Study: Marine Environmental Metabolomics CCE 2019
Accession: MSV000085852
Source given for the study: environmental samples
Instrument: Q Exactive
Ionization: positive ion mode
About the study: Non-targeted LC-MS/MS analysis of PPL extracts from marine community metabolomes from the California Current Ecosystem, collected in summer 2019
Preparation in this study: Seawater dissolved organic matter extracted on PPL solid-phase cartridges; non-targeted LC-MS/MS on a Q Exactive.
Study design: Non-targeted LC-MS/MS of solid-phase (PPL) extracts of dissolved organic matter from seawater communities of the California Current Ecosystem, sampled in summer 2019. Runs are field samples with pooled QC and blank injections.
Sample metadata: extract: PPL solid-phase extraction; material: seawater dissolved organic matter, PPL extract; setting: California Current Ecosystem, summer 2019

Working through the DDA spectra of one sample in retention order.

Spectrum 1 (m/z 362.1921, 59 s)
(110.0605, 146)(C6H8NO+) (134.0603, 250)(C8H8NO+) (193.0984, 176)(C10H13N2O2+) (194.0813, 311)(C10H12NO3+) (235.1086, 398)(C12H15N2O3+) (294.1453, 150)(C14H20N3O4+ loss of CH8O3)
(312.1563, 145)(C14H22N3O5+ loss of CH6O2) (330.1669, 239)(C14H24N3O6+ loss of CH4O) (345.1658, 167)(C15H25N2O7+ loss of NH3) (362.1949, 999)(C15H28N3O7+ precursor)
The ion is C15H28N3O7+. (p = 0.97)

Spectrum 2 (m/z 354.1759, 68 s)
(75.0448, 999)(C3H7O2+) (85.0290, 249)(C4H5O2+) (102.0555, 143)(C4H8NO2+) (146.0812, 379)(C6H12NO3+) (160.0973, 155)(C7H14NO3+) (162.0761, 215)(C6H12NO4+)
(304.1395, 216)(C13H22NO7+ loss of CH6O2) (322.1493, 667) (336.1121, 212) (337.1023, 255)
C14H28NO9+; most likely C14H27NO9 as [M+H]+. No structure assigned. (p = 0.97)

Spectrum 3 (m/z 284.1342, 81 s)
(95.0133, 59)(C5H3O2+) (97.0289, 51)(C5H5O2+) (103.0395, 85)(C4H7O3+) (115.0393, 46)(C5H7O3+) (127.0393, 999)(C6H7O3+) (139.0392, 56)(C7H7O3+)
(167.0343, 54)(C8H7O4+) (185.0447, 79)(C8H9O5+ loss of C2H13NO3) (199.0604, 130)(C9H11O5+ loss of CH11NO3) (235.0814, 136)(C9H15O7+ loss of CH7NO)
C10H22NO8+; most likely C10H18O8 as [M+NH4]+. No structure assigned. Likely class: Organooxygen compounds. (p = 0.99).
Candidates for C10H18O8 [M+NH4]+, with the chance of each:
COC(=O)C1(OC)CC(O)C(O)C(C(O)CO)O1 (in silico) 0.16
COC1(C(=O)O)CC(O)CC(C(O)C(O)CO)O1 0.04
not listed 0.80

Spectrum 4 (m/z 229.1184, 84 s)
(82.0658, 333)(C5H8N+) (110.0605, 999)(C6H8NO+) (111.0446, 283)(C6H7O2+) (127.0868, 383)(C6H11N2O+) (128.0709, 580)(C6H10NO2+) (151.0871, 485)(C8H11N2O+ loss of C2H6O3)
(152.0707, 462)(C8H10NO2+ loss of C2H7NO2) (169.0974, 951)(C8H13N2O2+ loss of C2H4O2) (170.0814, 355)(C8H12NO3+ loss of C2H5NO) (211.1086, 459)(C10H15N2O3+ loss of H2O)
The ion is C10H17N2O4+. (p = 1.00).
Candidates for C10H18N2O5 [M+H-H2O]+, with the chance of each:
CC(=O)NC1C(O)OC(C)C(O)C1NC(C)=O 0.05
2,4-diacetamido-2,4,6-trideoxy-altrose, CC(=O)NC1C(C)OC(O)C(NC(C)=O)C1O 0.05
not listed 0.90

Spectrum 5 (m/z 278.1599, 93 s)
(83.0498, 582)(C5H7O+) (85.0291, 498)(C4H5O2+) (110.0605, 263)(C6H8NO+) (111.0445, 983)(C6H7O2+) (118.0866, 981)(C5H12NO2+) (128.0710, 508)(C6H10NO2+)
(129.0549, 756)(C6H9O3+) (146.0812, 399)(C6H12NO3+) (228.1231, 273)(C11H18NO4+ loss of CH6O2) (246.1339, 999)(C11H20NO5+ loss of CH4O)
acylcarnitine; CAR 5:0;O2; C12H23NO6; [M+H]+.

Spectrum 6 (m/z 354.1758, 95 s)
(75.0448, 999)(C3H7O2+) (85.0291, 203)(C4H5O2+) (101.0601, 129)(C5H9O2+) (146.0813, 118)(C6H12NO3+) (160.0968, 265)(C7H14NO3+) (304.1394, 105)(C13H22NO7+ loss of CH6O2)
(322.1501, 333)(C13H24NO8+ loss of CH4O) (336.1114, 138) (337.1003, 117) (337.1383, 116)
C14H28NO9+; most likely C14H27NO9 as [M+H]+. No structure assigned. Likely class: Organooxygen compounds. (p = 0.98)

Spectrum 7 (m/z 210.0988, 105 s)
(83.0498, 73)(C5H7O+) (85.0290, 241)(C4H5O2+) (87.0447, 94)(C4H7O2+) (99.0446, 145)(C5H7O2+) (101.0601, 116)(C5H9O2+) (111.0444, 54)
(129.0549, 50) (143.0701, 57) (195.0753, 187)(C7H9N5O2+•) (210.0981, 999)(C8H12N5O2+ precursor)
C8H12N5O2+; most likely C8H11N5O2 as [M+H]+. No structure assigned. (p = 0.96)

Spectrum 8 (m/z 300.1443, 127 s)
(89.0604, 229)(C4H9O2+) (124.0762, 246)(C7H10NO+) (156.1021, 999)(C8H14NO2+) (212.1284, 244)(C11H18NO3+ loss of C3H4O3) (226.1438, 467)(C12H20NO3+ loss of C2H2O3) (240.1594, 794)
(282.0982, 221) (282.1354, 132)(C14H20NO5+ loss of H2O) (283.1239, 210) (300.1466, 553)(C14H22NO6+ precursor)
The ion is C14H22NO6+. (p = 1.00)

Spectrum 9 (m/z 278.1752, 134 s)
(83.0498, 42)(C5H7O+) (110.0605, 62)(C6H8NO+) (111.0445, 52)(C6H7O2+) (125.0600, 52)(C7H9O2+) (126.0552, 46)(C6H8NO2+) (128.0709, 141)(C6H10NO2+)
(228.0872, 50) (228.1229, 104) (246.1336, 78) (278.1760, 999)(C16H24NO3+ precursor)
The ion is C16H24NO3+. (p = 0.99)

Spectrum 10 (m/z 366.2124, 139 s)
(83.0499, 145)(C5H7O+) (88.0763, 131)(C4H10NO+) (100.0762, 382)(C5H10NO+) (111.0444, 193)(C6H7O2+) (112.0761, 152)(C6H10NO+) (128.0710, 185)(C6H10NO2+)
(170.0813, 361)(C8H12NO3+) (174.1127, 999)(C8H16NO3+) (188.0919, 187)(C8H14NO4+) (334.1860, 160)(C15H28NO7+ loss of CH4O)
C16H32NO8+; most likely C16H31NO8 as [M+H]+. No structure assigned. Likely class: Organooxygen compounds. (p = 0.90)

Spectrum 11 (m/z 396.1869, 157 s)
(98.0607, 201)(C5H8NO+) (126.0553, 655)(C6H8NO2+) (138.0551, 267)(C7H8NO2+) (140.0708, 521)(C7H10NO2+) (141.0549, 294)(C7H9O3+) (158.0815, 415)(C7H12NO3+)
(182.0814, 744)(C9H12NO3+) (200.0919, 999)(C9H14NO4+) (218.1025, 470)(C9H16NO5+) (378.1155, 206)
C16H30NO10+; most likely C16H29NO10 as [M+H]+. No structure assigned. (p = 0.96)

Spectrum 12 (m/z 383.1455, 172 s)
(275.1023, 121) (291.0968, 127)(C11H17NO8+•) (305.1125, 141)(C12H19NO8+•) (319.0914, 166) (333.1086, 153)(C16H17N2O6+ loss of CH6O2) (347.1174, 118)
(351.1192, 776)(C16H19N2O7+ loss of CH4O) (365.1342, 392)(C17H21N2O7+ loss of H2O) (366.1165, 103) (383.1453, 999)(C17H23N2O8+ precursor)
C17H23N2O8+; most likely C17H22N2O8 as [M+H]+. No structure assigned. (p = 0.92)

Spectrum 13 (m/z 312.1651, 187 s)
(93.0340, 315)(C6H5O+) (127.0393, 331)(C6H7O3+) (139.0391, 750)(C7H7O3+) (153.0547, 514)(C8H9O3+) (171.0653, 583)(C8H11O4+) (181.0496, 430)(C9H9O4+)
(195.0654, 333)(C10H11O4+) (213.0758, 999)(C10H13O5+ loss of C2H13NO3) (231.0862, 694)(C10H15O6+ loss of C2H11NO2) (245.1021, 564)(C11H17O6+ loss of CH9NO2)
C12H26NO8+; most likely C12H22O8 as [M+NH4]+. No structure assigned. (p = 0.92)

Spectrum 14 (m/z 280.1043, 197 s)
(113.0237, 107)(C5H5O3+) (136.0620, 349)(C5H6N5+) (188.0569, 999)(C8H6N5O+ loss of C3H8O3) (206.0668, 133) (220.0817, 380) (234.1126, 119)
(248.0954, 113) (262.1082, 188) (262.1448, 131) (280.1072, 729)(C11H14N5O4+ precursor)
C11H14N5O4+; most likely C11H13N5O4 as [M+H]+. No structure assigned. (p = 0.94).
Candidates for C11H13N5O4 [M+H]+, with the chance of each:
COC(=O)CC(Nc1ncnc2nc[nH]c12)C(=O)OC (in silico) 0.17
not listed 0.83

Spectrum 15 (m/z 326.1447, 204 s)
(75.0448, 462)(C3H7O2+) (139.0392, 313)(C7H7O3+) (155.0340, 669)(C7H7O4+) (167.0341, 519)(C8H7O4+) (185.0447, 484) (195.0291, 380)(C9H7O5+)
(199.0602, 394)(C9H11O5+) (227.0549, 372)(C10H11O6+ loss of C2H13NO3) (245.0656, 999)(C10H13O7+ loss of C2H11NO2) (259.0814, 688)(C11H15O7+ loss of CH9NO2)
C12H24NO9+; most likely C12H20O9 as [M+NH4]+. No structure assigned. (p = 0.97)

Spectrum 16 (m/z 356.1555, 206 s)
(99.0083, 704)(C4H3O3+) (127.0394, 999)(C6H7O3+) (131.0342, 879)(C5H7O4+) (163.0605, 336)(C6H11O5+) (179.0342, 268)(C9H7O4+) (194.1040, 237)(C7H16NO5+)
(207.0291, 252) (239.0552, 358)(C11H11O6+) (321.1348, 230) (339.1107, 251)
The ion is C13H26NO10+. (p = 0.92)

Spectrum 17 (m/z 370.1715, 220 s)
(75.0447, 129)(C3H7O2+) (139.0391, 203)(C7H7O3+) (145.0497, 417)(C6H9O4+) (169.0496, 999)(C8H9O4+) (171.0654, 137)(C8H11O4+) (179.0339, 257)(C9H7O4+)
(239.0549, 174)(C11H11O6+) (253.0704, 266) (303.1079, 216)(C13H19O8+ loss of CH9NO2) (335.1127, 122)
C14H28NO10+; most likely C14H24O10 as [M+NH4]+. No structure assigned. (p = 0.90)

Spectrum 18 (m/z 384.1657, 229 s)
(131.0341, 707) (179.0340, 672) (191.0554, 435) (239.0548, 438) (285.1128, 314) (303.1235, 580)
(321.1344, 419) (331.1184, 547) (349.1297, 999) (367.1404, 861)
Unassigned.

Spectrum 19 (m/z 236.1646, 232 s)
(105.0704, 107)(C8H9+) (114.0918, 37)(C6H12NO+) (119.0858, 17)(C9H11+) (176.1070, 29)(C11H14NO+ loss of C3H8O) (190.1227, 30)(C12H16NO+ loss of C2H6O) (204.1022, 90)
(218.0819, 17) (218.1218, 23) (218.1541, 228)(C14H20NO+ loss of H2O) (236.1646, 999)(C14H22NO2+ precursor)
The ion is C14H22NO2+. (p = 1.00)

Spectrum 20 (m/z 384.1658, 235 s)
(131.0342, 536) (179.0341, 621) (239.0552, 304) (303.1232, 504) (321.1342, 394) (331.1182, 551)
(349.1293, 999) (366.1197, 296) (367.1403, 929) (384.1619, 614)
No confident match or formula.

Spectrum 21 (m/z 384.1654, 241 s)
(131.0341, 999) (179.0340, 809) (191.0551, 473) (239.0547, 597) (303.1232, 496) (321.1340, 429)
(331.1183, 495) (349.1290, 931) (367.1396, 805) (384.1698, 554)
Unassigned.

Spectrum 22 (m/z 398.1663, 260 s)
(121.0287, 302)(C7H5O2+) (139.0392, 178)(C7H7O3+) (153.0548, 268)(C8H9O3+) (155.0340, 945)(C7H7O4+) (167.0340, 324)(C8H7O4+) (181.0496, 999)(C9H9O4+)
(271.0798, 196) (331.1028, 225)(C14H19O9+ loss of CH9NO2) (363.1439, 270) (381.1562, 157)
C15H28NO11+; most likely C15H24O11 as [M+NH4]+. No structure assigned. (p = 0.90)

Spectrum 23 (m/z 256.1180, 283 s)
(93.0704, 25) (122.0603, 39) (136.0758, 81)(C8H10NO+) (164.0706, 105)(C9H10NO2+ loss of C3H8O3) (168.1019, 35) (182.0812, 28)
(192.0656, 348)(C10H10NO3+ loss of C2H8O2) (196.0968, 249)(C10H14NO3+ loss of C2H4O2) (224.0919, 999)(C11H14NO4+ loss of CH4O) (256.1183, 58)(C12H18NO5+ precursor)
C12H18NO5+; most likely C12H17NO5 as [M+H]+. No structure assigned. (p = 0.94).
Candidates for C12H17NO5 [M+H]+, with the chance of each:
COC(=O)CCC1(C)C=C(CC(=O)OC)NC1=O 0.08
COC(=O)C=C1CNC(=O)C1(C)CCC(=O)OC 0.06
COC(=O)CCC1C(=O)NC2(C)OC(=O)CC12C 0.04
not listed 0.82

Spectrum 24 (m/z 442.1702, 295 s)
(315.1232, 463)(C18H19O5+) (347.1130, 554)(C18H19O7+ loss of C2H9NO3) (361.1284, 624)(C19H21O7+ loss of CH7NO3) (375.1078, 472)(C19H19O8+ loss of CH9NO2) (379.1364, 594) (389.1219, 486)
(389.1607, 637) (407.1337, 999)(C20H23O9+ loss of H2O + NH3) (407.1726, 700) (425.1375, 619)
C20H28NO10+; most likely C20H24O10 as [M+NH4]+. No structure assigned. (p = 0.97)

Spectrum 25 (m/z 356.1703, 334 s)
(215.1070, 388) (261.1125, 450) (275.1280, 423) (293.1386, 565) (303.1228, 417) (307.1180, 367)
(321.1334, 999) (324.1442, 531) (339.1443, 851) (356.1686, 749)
Unassigned.

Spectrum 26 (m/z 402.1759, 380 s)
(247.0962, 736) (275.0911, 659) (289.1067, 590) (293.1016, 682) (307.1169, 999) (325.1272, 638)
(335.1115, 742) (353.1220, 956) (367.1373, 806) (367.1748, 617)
Unassigned.

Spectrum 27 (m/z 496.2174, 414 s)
(323.1280, 520) (341.1383, 487) (355.1540, 547)(C21H23O5+) (369.1333, 685)(C21H21O6+) (383.1466, 626) (401.1601, 999)(C22H25O7+ loss of C2H9NO3)
(429.1516, 976) (447.1635, 859) (461.1734, 951) (479.1901, 568)
The ion is C24H34NO10+. (p = 1.00)

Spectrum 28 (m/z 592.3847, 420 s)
(109.0652, 13) (122.0968, 74)(C8H12N+) (123.1047, 13) (135.0808, 12) (140.1072, 892)(C8H14NO+) (514.3531, 14)
(532.3640, 54)(C31H50NO6+ loss of C2H4O2) (556.3625, 19) (574.3745, 118)(C33H52NO7+ loss of H2O) (592.3852, 999)(C33H54NO8+ precursor)
The ion is C33H54NO8+. (p = 0.91)

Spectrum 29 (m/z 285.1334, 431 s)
(147.0806, 190)(C10H11O+) (151.0755, 255)(C9H11O2+) (165.0912, 204)(C10H13O2+) (179.0704, 880)(C10H11O3+) (193.0862, 394)(C11H13O3+ loss of C3H8O3) (207.1014, 191)(C12H15O3+ loss of C2H6O3)
(221.0811, 332)(C12H13O4+ loss of C2H8O2) (225.1120, 999)(C12H17O4+ loss of C2H4O2) (239.0908, 188) (253.1069, 826)(C13H17O5+ loss of CH4O)
C14H21O6+; most likely C14H20O6 as [M+H]+. No structure assigned. (p = 0.99)

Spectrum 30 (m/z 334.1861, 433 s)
(147.0805, 41)(C10H11O+) (151.0754, 74)(C9H11O2+) (179.0704, 430)(C10H11O3+) (193.0861, 161) (207.1016, 52)(C12H15O3+) (221.0810, 186)(C12H13O4+)
(225.1122, 444)(C12H17O4+) (239.0914, 135)(C12H15O5+ loss of C3H13NO2) (253.1071, 999)(C13H17O5+ loss of C2H11NO2) (285.1332, 106)(C14H21O6+ loss of CH7NO)
C15H28NO7+; most likely C15H24O7 as [M+NH4]+. No structure assigned. (p = 0.97)

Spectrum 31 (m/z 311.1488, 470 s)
(163.0754, 243)(C10H11O2+) (173.0961, 288)(C12H13O+) (177.0912, 326)(C11H13O2+) (191.1067, 295)(C12H15O2+) (205.0860, 999)(C12H13O3+) (209.1171, 246)(C12H17O3+)
(219.1016, 405)(C13H15O3+ loss of C3H8O3) (247.0966, 399)(C14H15O4+ loss of C2H8O2) (251.1274, 456) (279.1232, 264)(C15H19O5+ loss of CH4O)
C16H23O6+; most likely C16H22O6 as [M+H]+. No structure assigned. (p = 0.97).
Candidates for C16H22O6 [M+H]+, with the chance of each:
COC(=O)CCc1oc(CCCC(C)=O)c(C)c1C(=O)OC 0.15
trimethyl 6,7-dimethylidenecyclooctane-1,1,4-tricarboxylate, C=C1CC(C(=O)OC)CCC(C(=O)OC)(C(=O)OC)CC1=C 0.03
not listed 0.82

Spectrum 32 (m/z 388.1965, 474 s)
(201.0912, 668)(C13H13O2+) (219.1015, 574) (229.0864, 502) (233.1172, 761) (261.1122, 999)(C15H17O4+) (279.1226, 792)(C15H19O5+)
(293.1378, 830) (307.1176, 591)(C16H19O6+ loss of C2H11NO2) (321.1339, 648)(C17H21O6+ loss of CH9NO2) (339.1435, 982)
C18H30NO8+; most likely C18H26O8 as [M+NH4]+. No structure assigned. (p = 0.97)

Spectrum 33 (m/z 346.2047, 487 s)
(110.0605, 294)(C6H8NO+) (128.0708, 190)(C6H10NO2+) (158.0636, 292)(C7H12NOS+) (176.0741, 999)(C7H14NO2S+) (194.0847, 653)(C7H16NO3S+) (284.2223, 167)(C16H30NO3+ loss of CH2OS)
(297.1330, 98) (298.2014, 370)(C16H28NO4+ loss of CH4S) (328.1945, 191)(C17H30NO3S+ loss of H2O) (346.2047, 456)(C17H32NO4S+ precursor)
Ion formula probably C17H32NO4S+. (p = 0.87)

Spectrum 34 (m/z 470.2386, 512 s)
(145.0861, 999)(C7H13O3+) (301.1438, 345) (315.1595, 309) (343.1547, 483)(C20H23O5+) (361.1275, 351) (361.1657, 352)(C20H25O6+)
(375.1812, 416)(C21H27O6+ loss of C2H9NO3) (403.1768, 540)(C22H27O7+ loss of CH9NO2) (421.1460, 352) (421.1954, 530)
C23H36NO9+; most likely C23H32O9 as [M+NH4]+. No structure assigned. (p = 0.97)

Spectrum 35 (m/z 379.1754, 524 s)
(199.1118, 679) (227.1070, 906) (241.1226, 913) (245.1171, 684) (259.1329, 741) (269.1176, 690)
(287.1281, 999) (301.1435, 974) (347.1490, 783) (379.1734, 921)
Not annotated.

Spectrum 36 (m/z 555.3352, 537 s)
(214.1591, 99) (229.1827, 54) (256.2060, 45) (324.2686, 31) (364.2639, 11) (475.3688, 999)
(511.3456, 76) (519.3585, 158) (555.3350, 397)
Not annotated.

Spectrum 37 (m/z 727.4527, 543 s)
(93.0707, 30) (95.0498, 31) (109.0288, 72)(C6H5O2+) (127.0393, 67)(C6H7O3+) (131.0864, 27) (523.3379, 252)
(673.4177, 25) (691.4329, 43)(C50H56FO+ loss of 2 H2O) (709.4453, 156)(C50H58FO2+ loss of H2O) (727.4559, 999)(C50H60FO3+ precursor)
Ion C50H60FO3+; neutral C50H59FO3, RDBE 21; structure open.

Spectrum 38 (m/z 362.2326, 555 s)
(91.0547, 144)(C7H7+) (105.0703, 103)(C8H9+) (129.0702, 102)(C10H9+) (174.0915, 370)(C11H12NO+) (192.1021, 999)(C11H14NO2+) (210.1129, 625)(C11H16NO3+)
(308.2586, 155) (344.2261, 145) (345.1711, 105) (362.2354, 295)(C21H32NO4+ precursor)
The ion is C21H32NO4+. (p = 1.00)
